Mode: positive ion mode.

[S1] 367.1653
144.0809	13	C10H10N+
160.0758	7	C10H10NO+
168.0808	10	C12H10N+
182.0966	35	C13H12N+
192.0808	4	C14H10N+
193.0888	5	C14H11N+•
210.0914	33	C14H12NO+
220.0756	4	C15H10NO+
221.2714	5
223.1231	8	C15H15N2+
234.1279	5	C17H16N+
235.1357	3
247.1229	7	C17H15N2+
252.1019	40	C16H14NO2+
261.1387	4	C18H17N2+
265.1336	34	C17H17N2O+
270.1125	34	C16H16NO3+ (loss of C5H7NO)
279.1493	4	C18H19N2O+ (loss of C3H4O3)
289.1336	9	C19H17N2O+ (loss of C2H6O3)
307.1441	15	C19H19N2O2+ (loss of C2H4O2)
349.1548	8	C21H21N2O3+ (loss of H2O)
367.1652	100	C21H23N2O4+ precursor
Which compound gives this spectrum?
Likely formula C21H22N2O4 ([M+H]+, ion C21H23N2O4+). Confidence 0.86. Retention 216 s.

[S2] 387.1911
114.0916	5	C6H12NO+
138.0914	4	C8H12NO+
144.0809	100	C10H10N+
168.0809	4	C12H10N+
214.0865	7	C13H12NO2+
216.1020	4	C13H14NO2+
217.2319	37
217.2353	8
217.2376	8
217.2400	8
217.2421	5
225.1386	14	C15H17N2+
256.1180	5	C12H18NO5+
270.1124	5	C16H16NO3+
288.1232	5	C16H18NO4+ (loss of C5H9NO)
291.1491	5	C19H19N2O+ (loss of C2H8O4)
303.3283	13
309.1596	24	C19H21N2O2+ (loss of C2H6O3)
340.1417	7
355.1653	7	C20H23N2O4+ (loss of CH4O)
369.1808	94	C21H25N2O4+ (loss of H2O)
387.1913	32	C21H27N2O5+ precursor
Which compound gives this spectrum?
Likely formula C21H26N2O5 ([M+H]+, ion C21H27N2O5+). Confidence 0.92. Retention 233 s.

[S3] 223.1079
73.0475	4
77.0992	4
79.8873	4
82.9569	3
91.0548	7	C7H7+
91.0578	5
101.9565	3
106.0656	47	C7H8N+
107.0496	4	C7H7O+
114.1407	4
118.0655	31	C8H8N+
121.0030	3
121.0651	5	C8H9O+
146.0602	6	C9H8NO+ (loss of C2H7NO2)
176.9807	4
178.0864	100	C10H12NO2+ (loss of CH3NO)
199.9967	6
200.0278	3
206.0814	13	C11H12NO3+ (loss of NH3)
207.0323	5
209.0119	4
221.1819	4
What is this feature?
Likely formula C11H14N2O3 ([M+H]+, ion C11H15N2O3+). Confidence 0.95. Retention 180 s.

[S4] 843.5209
83.0497	32	C5H7O+
84.0813	3	C5H10N+
87.0446	3	C4H7O2+
88.0762	16	C4H10NO+
98.0968	12	C6H12N+
100.0761	4	C5H10NO+
101.0601	43	C5H9O2+
101.0839	2
114.0916	4	C6H12NO+
115.0994	2
116.0708	8	C5H10NO2+
127.0755	10	C7H11O2+
132.1020	7	C6H14NO2+
142.1227	26	C8H16NO+
145.0859	17	C7H13O3+
156.1019	10	C8H14NO2+
174.1124	100	C8H16NO3+
540.3165	4	C28H46NO9+
843.5208	2	C43H75N2O14+ precursor
Best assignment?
Neutral formula C43H74N2O14 ([M+H]+); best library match Spiramycin, SMILES COC1C(O)CC(=O)OC(C)CC=CC=CC(OC2CCC(N(C)C)C(C)O2)C(C)CC(CC=O)C1OC1OC(C)C(OC2CC(C)(O)C(O)C(C)O2)C(N(C)C)C1O. Retention 231 s.

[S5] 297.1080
56.0502	5
74.0607	5	C3H8NO+
116.0709	19	C5H10NO2+
134.0813	18	C5H12NO3+
136.0394	100	C7H6NO2+
146.0237	3
154.0499	6	C7H8NO3+
164.0342	69	C8H6NO3+
182.0449	4	C8H8NO4+
237.0870	2	C11H13N2O4+ (loss of C2H4O2)
251.1027	9	C12H15N2O4+ (loss of CH2O2)
Identity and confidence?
Formula C13H16N2O6, ion [M+H]+. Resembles methyl 2-[(3-formamido-2-hydroxybenzoyl)amino]-3-hydroxybutanoate (COC(=O)C(NC(=O)c1cccc(NC=O)c1O)C(C)O) but not peak for peak; possibly an isomer. Retention 248 s.

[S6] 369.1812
107.0733	49	C7H9N+•
108.0811	25	C7H10N+
121.0889	83	C8H11N+•
135.1043	47	C9H13N+•
144.0809	39	C10H10N+
145.0523	24	C9H7NO+•
146.0601	16	C9H8NO+
158.0601	80	C10H8NO+
159.0680	20	C10H9NO+•
160.0632	58	C9H8N2O+•
160.0757	16	C10H10NO+
170.0965	26	C12H12N+
171.0917	100	C11H11N2+
187.0867	33	C11H11N2O+
188.0945	15	C11H12N2O+•
197.0835	19	C13H11NO+•
214.0863	58	C13H12NO2+
219.2122	20
219.2160	16
229.1098	93	C14H15NO2+•
336.1831	41
369.1808	49	C21H25N2O4+ precursor
Which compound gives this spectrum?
Likely formula C21H24N2O4 ([M+H]+, ion C21H25N2O4+). Confidence 0.91. Retention 182 s.

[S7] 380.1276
68.0501	3
70.0658	9	C4H8N+
79.0548	2
88.0398	2
91.0547	4
106.0655	100	C7H8N+
114.0553	11	C5H8NO2+
116.0532	3
118.0654	3
132.0115	3
134.0602	5	C8H8NO+
151.0867	5	C8H11N2O+
154.0322	7	C7H8NOS+
158.0271	7	C6H8NO2S+
160.0427	2
178.0863	11	C10H12NO2+
186.0584	6	C8H12NO2S+
198.0220	17	C8H8NO3S+
206.0813	4
216.0656	4
230.0482	4
331.0746	3
Which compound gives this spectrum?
Likely formula C17H21N3O5S ([M+H]+, ion C17H22N3O5S+). Class: Carboxylic acids and derivatives. Confidence 0.97. Retention 183 s.
Ranked candidates for C17H21N3O5S [M+H]+: COC(=O)C(NC(=O)C(N)c1ccccc1)C1NC(C(=O)O)=C(C)CS1 (in silico), p=0.07; COC1(NC(=O)C(N)c2ccccc2)C(=O)N2C(C(=O)O)C(C)(C)SC21, p=0.06; other, p=0.87

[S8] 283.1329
89.0602	10
155.0855	8	C12H11+
167.0855	7	C13H11+
181.1013	7	C14H13+
193.1012	14	C15H13+ (loss of C3H6O3)
194.1091	9
195.0805	7	C14H11O+ (loss of C4H8O2)
195.1169	31	C15H15+ (loss of C3H4O3)
209.0962	100	C15H13O+ (loss of C3H6O2)
209.1326	29	C16H17+ (loss of C2H2O3)
219.1170	21	C17H15+ (loss of CH2O2 + H2O)
219.1457	10
219.1495	17
221.1324	13	C17H17+ (loss of CH2O3)
223.1120	11	C16H15O+ (loss of C2H4O2)
237.1273	28	C17H17O+ (loss of CH2O2)
255.1015	7	C16H15O3+ (loss of C2H4)
255.1380	8	C17H19O2+ (loss of CO)
265.1223	45	C18H17O2+ (loss of H2O)
266.9991	7
268.9784	29
283.1328	19	C18H19O3+ precursor
What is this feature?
Composition C18H19O3+; not identified further. Confidence 1.00. Retention 237 s.
Ranked candidates for C18H18O3 [M+H]+: C=C1C2OC(=O)C3c4c(C)cccc4C4CCC1(O)CC243, p=0.10; Cc1ccc2c3c1C1OC4C5OC(=O)C(CC2)(C4C)C3C15 (in silico), p=0.04; other, p=0.86

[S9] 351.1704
101.0601	3
168.0809	97	C12H10N+
196.0758	40	C13H10NO+
200.1071	3
214.0862	9	C13H12NO2+
222.9345	7
228.1019	100	C14H14NO2+
303.3283	2
351.1702	5	C21H23N2O3+ precursor
Best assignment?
Likely formula C21H22N2O3 ([M+H]+, ion C21H23N2O3+). Confidence 0.90. Retention 185 s.

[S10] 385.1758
100.0761	12	C5H10NO+
144.0809	11	C10H10N+
168.0809	6	C12H10N+
180.0809	9	C13H10N+
182.0966	29	C13H12N+
184.0997	7
192.0808	4	C14H10N+
193.0887	6
210.0914	34	C14H12NO+
221.1073	6	C15H13N2+
237.1023	4	C15H13N2O+
240.1021	6	C15H14NO2+
252.1019	100	C16H14NO2+
270.1125	76	C16H16NO3+
297.1234	5	C17H17N2O3+ (loss of C4H8O2)
307.1442	12	C19H19N2O2+ (loss of C2H6O3)
308.1519	32	C19H20N2O2+•
322.1437	5	C20H20NO3+ (loss of CH5NO2)
325.1546	17	C19H21N2O3+ (loss of C2H4O2)
349.1545	5	C21H21N2O3+ (loss of 2 H2O)
367.1652	40	C21H23N2O4+ (loss of H2O)
385.1757	65	C21H25N2O5+ precursor
What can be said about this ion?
Likely formula C21H24N2O5 ([M+H]+, ion C21H25N2O5+). Confidence 0.98. Retention 183 s.

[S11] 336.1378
70.0658	35	C4H8N+
87.0268	5	C4H7S+
91.0548	4
106.0655	100	C7H8N+
109.0764	3
114.0376	4
137.0711	4	C7H9N2O+
169.0973	11	C8H13N2O2+
171.0588	4	C7H11N2OS+
173.0712	3
186.0585	6	C8H12NO2S+
187.0537	4
201.0659	3
203.0850	7	C8H15N2O2S+
214.0863	3
218.7457	6
225.1022	3
229.1100	3
259.0901	3
285.1233	8	C16H17N2O3+ (loss of H5NS)
287.0849	4
302.1501	4	C16H20N3O3+ (loss of H2S)
Best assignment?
Likely formula C16H21N3O3S ([M+H]+, ion C16H22N3O3S+). Confidence 0.90. Retention 178 s.

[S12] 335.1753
120.0810	5	C8H10N+
121.0888	39	C8H11N+•
134.0965	2
156.0809	4	C11H10N+
183.0679	7
215.0941	4
218.0547	6
260.1310	2
261.1388	3
273.1385	4	C19H17N2+ (loss of C2H6O2)
275.1542	22	C19H19N2+ (loss of C2H4O2)
303.1491	79	C20H19N2O+ (loss of CH4O)
335.1752	100	C21H23N2O2+ precursor
What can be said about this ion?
Composition C21H23N2O2+; not identified further. Confidence 1.00. Retention 236 s.
Ranked candidates for C21H22N2O2 [M+H]+: C=CC12C=CCN3CCC4(C(=C(C(=O)OC)C1)Nc1ccccc14)C32, p=0.14; other, p=0.86

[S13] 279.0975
88.0762	4
116.0709	8	C5H10NO2+
136.0394	82	C7H6NO2+
146.0237	7
154.0499	6	C7H8NO3+
160.0394	2
164.0342	6	C8H6NO3+
178.0499	13	C9H8NO3+
191.0816	14	C10H11N2O2+ (loss of C3H4O3)
196.0605	2
251.1026	100	C12H15N2O4+ (loss of CO)
279.0976	7	C13H15N2O5+ precursor
Best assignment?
Composition C13H15N2O5+; not identified further. Confidence 0.99. Retention 249 s.
Ranked candidates: COC(=O)C(NC(=O)c1cccc(NC=O)c1O)C(C)O as [M+H-H2O]+, p=0.17; COC(=O)C1N=C(c2cccc(NC=O)c2O)OC1C as [M+H]+ (in silico), p=0.05; CC1COC(=O)C1NC(=O)c1cccc(NC=O)c1O as [M+H]+ (in silico), p=0.03; other, p=0.75

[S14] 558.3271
58.0658	5	C3H8N+
59.0498	3
84.0813	4
87.0446	10	C4H7O2+
88.0762	35	C4H10NO+
98.0969	20	C6H12N+
100.0761	6	C5H10NO+
101.0839	5
114.0917	6	C6H12NO+
115.0995	6
116.0709	18	C5H10NO2+
132.1021	8	C6H14NO2+
156.1020	16	C8H14NO2+
174.1126	100	C8H16NO3+
What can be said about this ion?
Composition C28H48NO10+; not identified further. Confidence 0.99. Retention 231 s.

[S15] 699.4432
58.0658	5
59.0498	5
84.0813	6	C5H10N+
85.0290	2
87.0446	8
88.0762	35	C4H10NO+
98.0969	22	C6H12N+
100.0761	6	C5H10NO+
101.0839	4
114.0916	7	C6H12NO+
115.0995	6
116.0709	17	C5H10NO2+
132.1021	10	C6H14NO2+
142.1228	28	C8H16NO+
156.1021	16	C8H14NO2+
174.1126	100	C8H16NO3+
303.3281	3
Annotation?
[M+H]+ of C36H62N2O11; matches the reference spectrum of COC1C(O)CC(=O)OC(C)CC=CC=CC(OC2CCC(N(C)C)C(C)O2)C(C)CC(CC=O)C1OC1OC(C)C(O)C(N(C)C)C1O. Retention 209 s.

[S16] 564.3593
87.0446	10	C4H7O2+
89.0602	100	C4H9O2+
107.0706	3
133.0861	40	C6H13O3+
177.1123	9	C8H17O4+
303.3291	3
Which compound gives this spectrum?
Tentative: dodecaethylene glycol (C24H50O13, [M+NH4]+), OCCOCCOCCOCCOCCOCCOCCOCCOCCOCCOCCOCCO, or a close isomer. Retention 244 s.

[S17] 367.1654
148.0757	5	C9H10NO+
160.0757	9	C10H10NO+
167.0730	6
168.0809	13	C12H10N+
169.0887	3
180.0809	3
182.0965	71	C13H12N+
193.0886	6
194.0965	4	C14H12N+
210.0914	69	C14H12NO+
220.0757	6	C15H10NO+
222.0914	4	C15H12NO+
252.1019	60	C16H14NO2+
264.1019	4	C17H14NO2+
265.1335	17	C17H17N2O+
270.1125	91	C16H16NO3+ (loss of C5H7NO)
282.1123	5	C17H16NO3+ (loss of C4H7NO)
289.1335	6	C19H17N2O+ (loss of C2H6O3)
303.3273	3
307.1441	14	C19H19N2O2+ (loss of C2H4O2)
349.1546	7	C21H21N2O3+ (loss of H2O)
367.1652	100	C21H23N2O4+ precursor
Best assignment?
Composition C21H23N2O4+; not identified further. Confidence 1.00. Retention 183 s.

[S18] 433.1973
100.0761	7	C5H10NO+
108.0448	6	C6H6NO+
149.0235	6	C8H5O3+
160.0758	19	C10H10NO+
172.0758	6	C11H10NO+
187.0867	7	C11H11N2O+
199.0867	6	C12H11N2O+
200.0945	12	C12H12N2O+•
219.1440	10
236.0707	16	C15H10NO2+
256.1207	8
257.1285	25	C15H17N2O2+
288.1469	21	C16H20N2O3+•
305.1285	7	C19H17N2O2+
323.1389	13	C19H19N2O3+
341.1497	10	C19H21N2O4+ (loss of C3H8O3)
351.1340	28	C20H19N2O4+ (loss of C2H10O3)
365.1497	6	C21H21N2O4+ (loss of CH8O3)
383.1602	47	C21H23N2O5+ (loss of CH6O2)
401.1708	100	C21H25N2O6+ (loss of CH4O)
415.1864	13	C22H27N2O6+ (loss of H2O)
433.1971	16	C22H29N2O7+ precursor
Which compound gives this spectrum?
Likely formula C22H28N2O7 ([M+H]+, ion C22H29N2O7+). Class: Indoles and derivatives. Confidence 0.94. Retention 195 s.

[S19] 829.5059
58.0658	5	C3H8N+
83.0497	32	C5H7O+
84.0813	5	C5H10N+
87.0446	5	C4H7O2+
88.0762	17	C4H10NO+
98.0969	9	C6H12N+
100.0761	3	C5H10NO+
101.0601	49	C5H9O2+
114.0916	4	C6H12NO+
116.0709	9	C5H10NO2+
127.0756	9	C7H11O2+
128.1071	20	C7H14NO+
132.1020	5	C6H14NO2+
142.1228	5	C8H16NO+
145.0860	20	C7H13O3+
156.1020	13	C8H14NO2+
174.1125	100	C8H16NO3+
218.7623	4
218.7661	7
218.7686	3
303.3297	3
540.3162	3
What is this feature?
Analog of Spiramycin (COC1C(O)CC(=O)OC(C)CC=CC=CC(OC2CCC(N(C)C)C(C)O2)C(C)CC(CC=O)C1OC1OC(C)C(OC2CC(C)(O)C(O)C(C)O2)C(N(C)C)C1O); mass difference -14.0157, -CH2. So [M+H]+ of C42H72N2O14. Reads as one CH2 fewer (demethylated form or lower homolog). The formula is firmer than the structure. Retention 230 s.

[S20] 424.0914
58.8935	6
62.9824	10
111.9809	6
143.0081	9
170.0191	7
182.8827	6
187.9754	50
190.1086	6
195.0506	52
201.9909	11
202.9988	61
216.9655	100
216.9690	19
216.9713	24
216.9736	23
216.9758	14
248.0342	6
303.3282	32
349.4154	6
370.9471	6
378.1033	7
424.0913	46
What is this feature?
Unknown. Retention 180 s.

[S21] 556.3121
58.0658	8	C3H8N+
59.0498	2
73.0528	2
84.0813	6	C5H10N+
87.0446	10	C4H7O2+
88.0762	46	C4H10NO+
98.0968	19	C6H12N+
100.0761	8	C5H10NO+
101.0839	6
114.0916	7	C6H12NO+
115.0995	9
116.0709	22	C5H10NO2+
132.1020	10	C6H14NO2+
156.1019	16	C8H14NO2+
174.1126	100	C8H16NO3+
303.3257	6
303.3309	3
Which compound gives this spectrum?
Likely formula C28H45NO10 ([M+H]+, ion C28H46NO10+). Confidence 0.93. Retention 254 s.
Ranked candidates for C28H45NO10 [M+H]+: COC1C(O)CC(=O)OC(C)CC=CC=CC(=O)C(C)CC(CC=O)C1OC1OC(C)C(O)C(N(C)C)C1O (in silico), p=0.09; COC1C(O)CC(=O)OC(C)CC(=O)C=CC=CC(C)CC(CC=O)C1OC1OC(C)C(O)C(N(C)C)C1O, p=0.04; other, p=0.87

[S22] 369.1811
75.8867	8
113.9398	6
126.0916	24	C7H12NO+
144.0809	52	C10H10N+
152.1071	9	C9H14NO+
160.0759	7	C10H10NO+
168.0809	10	C12H10N+
168.1021	37	C9H14NO2+
192.8996	6
238.1458	7	C16H18N2+•
252.1022	7	C16H14NO2+
267.1491	8	C17H19N2O+
270.1122	7	C16H16NO3+ (loss of C5H9NO)
280.7212	6
288.7150	7
303.3264	7
309.1597	14	C19H21N2O2+ (loss of C2H4O2)
319.1441	7	C20H19N2O2+ (loss of CH6O2)
321.2339	7
329.0937	6
346.2294	7
369.1809	100	C21H25N2O4+ precursor
What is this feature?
Likely formula C21H24N2O4 ([M+H]+, ion C21H25N2O4+). Confidence 0.78. Retention 205 s.
Ranked candidates for C21H24N2O4 [M+H]+: Tetrahydroalstonine N-oxide, COC(=O)C1=COC(C)C2C[N+]3([O-])CCc4c([nH]c5ccccc45)C3CC12, p=0.05; COC(=O)C1=COC(C)C2CN3CCc4c([nH]c5ccccc45)C3C(O)C12, p=0.04; COC(=O)C12CC3CC(C(C)O)C1N(CCc1c2[nH]c2ccccc12)C3=O, p=0.03; other, p=0.88

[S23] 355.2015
144.0808	100	C10H10N+
162.0914	2	C10H12NO+
194.1177	3	C11H16NO2+
212.1282	36	C11H18NO3+
224.1282	6	C12H18NO3+
355.2015	67	C21H27N2O3+ precursor
Which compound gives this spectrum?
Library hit: Yohimbine; C21H26N2O3; [M+H]+; COC(=O)C1C(O)CCC2CN3CCc4c([nH]c5ccccc45)C3CC21. Retention 217 s.

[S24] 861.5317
83.0497	37	C5H7O+
84.0813	3	C5H10N+
87.0445	3	C4H7O2+
88.0762	19	C4H10NO+
98.0968	12	C6H12N+
100.0760	4	C5H10NO+
101.0601	53	C5H9O2+
101.0839	2
114.0916	4	C6H12NO+
115.0994	3
116.0708	9	C5H10NO2+
127.0755	9	C7H11O2+
132.1019	8	C6H14NO2+
142.1227	26	C8H16NO+
145.0859	19	C7H13O3+
156.1019	9	C8H14NO2+
174.1125	100	C8H16NO3+
232.1543	2
540.3163	3	C28H46NO9+
Best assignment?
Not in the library, but it fragments like Spiramycin (COC1C(O)CC(=O)OC(C)CC=CC=CC(OC2CCC(N(C)C)C(C)O2)C(C)CC(CC=O)C1OC1OC(C)C(OC2CC(C)(O)C(O)C(C)O2)C(N(C)C)C1O) offset by +18.0106 = +H2O. That gives C43H77N2O15+. Most simply water added: a hydrated form, or a less dehydrated ion of the same compound, position undetermined. The scaffold is a hypothesis. Retention 230 s.

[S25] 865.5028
88.0762	2	C4H10NO+
98.0968	4	C6H12N+
101.0601	2	C5H9O2+
142.1227	11	C8H16NO+
167.0679	2
217.0238	3
254.1363	2	C11H21NNaO4+
340.1730	2
373.1983	2
389.1933	9
391.2089	7
407.2039	2
546.3039	2
548.3193	3	C28H47NNaO8+
562.2985	5	C28H45NNaO9+
564.3142	14	C28H47NNaO9+
580.3090	6	C28H47NNaO10+
703.4136	6	C36H60N2NaO10+
708.3928	4	C35H59NNaO12+
721.4243	20	C36H62N2NaO11+
724.3876	2
865.5029	100	C43H74N2NaO14+ precursor
Which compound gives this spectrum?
Level 3: C43H74N2O14 | [M+Na]+ | Spiramycin or isomer | COC1C(O)CC(=O)OC(C)CC=CC=CC(OC2CCC(N(C)C)C(C)O2)C(C)CC(CC=O)C1OC1OC(C)C(OC2CC(C)(O)C(O)C(C)O2)C(N(C)C)C1O. Retention 231 s.

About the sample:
MS platform: Q Exactive HF
Preparation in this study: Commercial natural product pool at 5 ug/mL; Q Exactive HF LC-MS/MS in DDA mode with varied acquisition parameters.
Material: commercial natural products pool
Dose: 5 ug/mL
Method: DDA, MS2 resolution 120K
Data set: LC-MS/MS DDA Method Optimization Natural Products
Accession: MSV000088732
